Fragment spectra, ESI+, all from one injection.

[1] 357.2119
83.0499 34
87.0445 67 C4H7O2+
89.0602 999 C4H9O2+
90.9771 141
101.0601 421 C5H9O2+
107.0706 47 C4H11O3+
119.0706 40
133.0860 471
145.0859 369 C7H13O3+
151.0965 106 C6H15O4+
153.8798 25
163.0964 45 C7H15O4+
195.1226 49 C8H19O5+
207.1227 49 C9H19O5+
220.9345 102
288.9239 35
339.1970 31
Annotation: C15H33O9+; most likely C15H32O9 as [M+H]+. No structure assigned. Class: Glycerolipids. Retention time: 3.0 min.
Candidates for C15H32O9 [M+H]+, with the chance of each: 10% 1,3-bis[2-[2-(2-hydroxyethoxy)ethoxy]ethoxy]propan-2-ol, OCCOCCOCCOCC(O)COCCOCCOCCO; 7% OCCOCCOCCOCCOCC(O)COCCOCCO (in silico); 83% none of these

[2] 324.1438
111.0443 195 C6H7O2+
134.0811 34
149.0596 15
163.0750 21
169.0496 14
191.0699 56 C11H11O3+
193.0500 17
195.0643 11
212.0057 46
213.0083 54
219.0650 257 C12H11O4+
221.0445 105 C11H9O5+
233.0807 20
261.0754 102 C14H13O5+ loss of C2H9NO
279.0861 999 C14H15O6+ loss of C2H7N
306.0862 14
324.1458 27 precursor
Annotation: Ion formula probably C16H22NO6+. Retention time: 3.0 min.

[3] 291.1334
110.0604 52 C6H8NO+
120.0442 30 C7H6NO+
122.0603 25 C7H8NO+
133.1012 14
136.0758 75 C8H10NO+
137.0598 24 C8H9O2+
164.0705 123 C9H10NO2+
175.1120 15 C12H15O+
182.0812 93 C9H12NO3+
214.0859 20 C13H12NO2+ loss of C2H7NO2
218.1049 22
228.1024 56 C14H14NO2+ loss of CH5NO2
229.1333 22 C14H17N2O+ loss of CH2O3
256.0967 29 C15H14NO3+ loss of H2O + NH3
273.1232 228 C15H17N2O3+ loss of H2O
273.1482 17
274.1071 307 C15H16NO4+ loss of NH3
291.1337 999 precursor
Annotation: The ion is C15H19N2O4+. Retention time: 2.9 min.

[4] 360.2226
87.0446 999 C4H7O2+
89.0602 86 C4H9O2+
95.0495 26
97.0653 16
113.0600 75 C6H9O2+
117.0911 34
131.0704 273 C6H11O3+
133.0860 36
134.0811 19
157.0862 16
175.0966 53 C8H15O4+
201.1117 22
219.1227 104
307.1761 39
Annotation: The ion is C14H34NO9+. This ion alone may not settle the call. Retention time: 3.0 min.

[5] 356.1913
87.0446 773 C4H7O2+
89.0602 188 C4H9O2+
99.0445 207 C5H7O2+
103.0394 999 C4H7O3+
103.0758 149 C5H11O2+
131.0701 100 C6H11O3+
133.0862 206
147.0652 113 C6H11O4+
163.0960 79 C7H15O4+
191.0918 60 C8H15O5+
207.1222 58
235.1177 62 C10H19O6+
237.0656 134
265.1267 212
298.0942 96
311.1342 138 C12H23O9+ loss of C2H7N
339.1604 56
356.1947 112 precursor
Annotation: C14H30NO9+; most likely C14H26O9 as [M+NH4]+. No structure assigned. Retention time: 3.0 min.
Candidates for C14H26O9 [M+NH4]+, with the chance of each: 12% CCOC(=O)COCCOCCOCCOCCOCC(=O)O; 6% COC(=O)CCOCCOCCOCCOCCOCC(=O)O; 82% none of these

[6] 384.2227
87.0448 114 C4H7O2+
89.0602 518 C4H9O2+
99.0445 320 C5H7O2+
111.0447 115 C6H7O2+
129.0546 258 C6H9O3+
133.0863 398
171.1176 53 C13H15+
173.0809 999 C8H13O4+
177.1122 72 C8H17O4+
217.1078 104
289.1079 66
323.1630 48
349.1279 112
350.9475 52
367.1982 365 C16H31O9+ loss of NH3
Annotation: C16H34NO9+; most likely C16H30O9 as [M+NH4]+. No structure assigned. Retention time: 3.1 min.
Candidates for C16H30O9 [M+NH4]+, with the chance of each: 17% OCCOCCOCCOCCOCCOC1COC2C(O)COC12 (in silico); 83% none of these

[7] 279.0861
80.9484 57
111.0443 593 C6H7O2+
139.0753 45 C8H11O2+
149.0597 85 C9H9O2+
151.0388 51 C8H7O3+
163.0753 104 C10H11O2+
165.0546 31
169.0493 30
177.0546 34 C10H9O3+
179.0335 37 C9H7O4+
191.0702 282 C11H11O3+ loss of C3H4O3
193.0496 91 C10H9O4+ loss of C4H6O2
195.0651 62 C10H11O4+ loss of C4H4O2
219.0652 799 C12H11O4+ loss of C2H4O2
221.0443 381 C11H9O5+ loss of C3H6O
233.0807 73 C13H13O4+ loss of CH2O2
261.0755 256 C14H13O5+ loss of H2O
279.0863 999 precursor
Annotation: The ion is C14H15O6+. Retention time: 3.0 min.

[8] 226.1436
87.0447 17
105.0700 12
107.0731 43
121.0888 77
122.0966 999 C8H12N+
134.0965 395 C9H12N+ loss of C3H8O3
145.0889 18
160.1120 189 C11H14N+ loss of CH6O3
172.1121 210 C12H14N+ loss of 3 H2O
178.1220 12
190.1225 103 C12H16NO+ loss of 2 H2O
208.0966 14
208.1325 56
226.1432 344 precursor
Annotation: C12H20NO3+; most likely C12H19NO3 as [M+H]+. No structure assigned. Retention time: 3.2 min.
Candidates for C12H19NO3 [M+H]+, with the chance of each: 7% Cc1cc(C)cc(NC(CO)(CO)CO)c1 (in silico); 3% Cc1ccc(NC(CO)(CO)CO)cc1C (in silico); 90% none of these

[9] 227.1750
83.0860 32
90.9771 285
97.0650 16
99.0442 15
100.1125 999 C6H14N+
107.0857 32
109.0653 18
121.1012 27
123.0806 20
127.0871 19
139.0862 17
149.0961 26
158.9644 15
167.0704 26
181.1211 17
191.1061 18
209.1651 295 C12H21N2O+ loss of H2O
227.1752 390 precursor
Annotation: The ion is C12H23N2O2+. Retention time: 2.9 min.

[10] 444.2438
84.0450 22
86.0605 19
87.0445 20
89.0602 73 C4H9O2+
102.0554 33
103.0394 12
104.0709 186 C4H10NO2+
114.0553 13
133.0858 19
170.0809 41 C8H12NO3+
188.0916 384 C8H14NO4+
206.1023 74 C8H16NO5+
232.1174 15
233.0784 14
276.1440 13
313.3698 15
338.1801 16
426.2330 999 C18H36NO10+ loss of H2O
Annotation: Ion C18H38NO11+; neutral C18H37NO11, RDBE 1; structure open. Retention time: 3.2 min.

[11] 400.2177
84.0451 14
86.0607 25
87.0447 17
89.0602 52 C4H9O2+
102.0554 37
104.0710 194 C4H10NO2+
114.0555 11
133.0858 13
170.0815 27
188.0918 375 C8H14NO4+
206.1025 85 C8H16NO5+
232.1189 25
276.1449 13
294.1547 17
313.2763 15
364.1949 12
382.2069 999 C16H32NO9+ loss of H2O
400.2208 22 precursor
Annotation: C16H34NO10+ fits the precursor and fragments; [M+H]+ of C16H33NO10. Structure not assigned. Retention time: 2.8 min.

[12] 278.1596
83.0863 104 C6H11+
86.0606 334 C4H8NO+
87.0446 31
95.0859 26
104.0710 999 C4H10NO2+
110.0967 70 C7H12N+
111.0809 31
122.0813 611 C4H12NO3+
134.0811 32
138.0914 103 C8H12NO+
139.0749 38
156.1016 160 C8H14NO2+
157.0857 49 C8H13O3+
175.0961 35
179.0701 25
224.1279 29
242.1387 333 C12H20NO4+ loss of 2 H2O
260.1490 968 C12H22NO5+ loss of H2O
Annotation: C12H24NO6+; most likely C12H23NO6 as [M+H]+. No structure assigned. Retention time: 3.2 min.
Candidates for C12H23NO6 [M+H]+, with the chance of each: 21% O=C(O)CCCCCCC(=O)NC(CO)(CO)CO (in silico); 79% none of these

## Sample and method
Source given for the study: environmental samples
Mass spectrometer: Q Exactive
Preparation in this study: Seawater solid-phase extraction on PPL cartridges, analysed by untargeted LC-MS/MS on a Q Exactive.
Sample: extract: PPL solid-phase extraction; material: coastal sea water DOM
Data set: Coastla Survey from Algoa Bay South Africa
